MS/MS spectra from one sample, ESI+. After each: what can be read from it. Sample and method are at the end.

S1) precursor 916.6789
strong (>30%): 184.0732 [C5H15NO4P+]
medium (5-30%): 88.1121 [C5H14N+] 648.6297 [C42H82NO3+]
weak (<5%): 94.8559 112.1502 116.8849 123.0531 281.9908 550.6633
What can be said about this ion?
Level 3: PC 46:7 | C54H94NO8P | [M+H]+.

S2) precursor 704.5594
strong (>30%): 313.2734 [C19H37O3+]
medium (5-30%): 392.2918 [C20H43NO4P+]
weak (<5%): 71.0856 95.0853 [C7H11+] 109.1008 [C8H13+] 294.3148 [C20H40N+]
What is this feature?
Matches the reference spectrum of PE O-34:1: C39H78NO7P, ion [M+H]+.

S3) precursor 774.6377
strong (>30%): 184.0733 [C5H15NO4P+]
weak (<5%): 774.6475
Annotation?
[M+H]+ of PC O-36:1, C44H88NO7P. Estimated probability 0.99.

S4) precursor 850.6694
strong (>30%): 184.0732 [C5H15NO4P+] 850.6748 [precursor]
weak (<5%): 709.5146 752.5574
What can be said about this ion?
Lipid: PC O-42:5 (C50H92NO7P, [M+H]+).

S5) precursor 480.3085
strong (>30%): 339.2892 [C21H39O3+]
Which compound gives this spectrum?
Ion formula C23H47NO7P+; adduct and structure open. Likely class: Glycerophospholipids. Estimated probability 0.99.

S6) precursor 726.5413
strong (>30%): 164.0079 [C2H8NNaO4P+] 683.4971 [C37H73NaO7P+]
medium (5-30%): 105.1204 120.9662 134.1258 141.8208 201.0958 254.8914 380.3993 612.8874 726.5356 [precursor]
Identity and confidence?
[M+Na]+ of PE O-34:1, C39H78NO7P. This ion alone may not settle the call. Estimated probability 0.93.

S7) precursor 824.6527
strong (>30%): 184.0732 [C5H15NO4P+]
What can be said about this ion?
ether phosphatidylcholine; PC O-40:4; C48H90NO7P; [M+H]+. Only the total of carbons and double bonds is known.

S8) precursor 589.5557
strong (>30%): 69.0336 [C4H5O+] 81.0699 [C6H9+] 83.0856 [C6H11+] 95.0854 [C7H11+] 97.0648 [C6H9O+] 97.1013 [C7H13+] 109.1012 [C8H13+] 121.1012 [C9H13+] 135.1169 [C10H15+] 307.2991 [C21H39O+]
medium (5-30%): 67.0543 [C5H7+] 69.0702 [C5H9+] 109.9409 123.1164 [C9H15+] 226.9049 396.7998 406.1344
Which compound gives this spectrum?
Best ion formula, uncertain: C39H73O3+. Estimated probability 0.89.

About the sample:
Sample origin: Homo sapiens
Instrument: Thermo Q Exactive Orbitrap
Sample: material: prostate cancer cells; strain: 22Rv1; extract: butanol-methanol 1:1; genotype: THEM6 knockout 1 (CRISPR); condition: 22rv1_T6_KO1; chromatography: Reversed phase; Acquity CSH C18 (100 x 2.1mm, 1.7um)
Title: THEM6-mediated lipid remodelling sustains stress resistance in cancer (Part 2)
Repository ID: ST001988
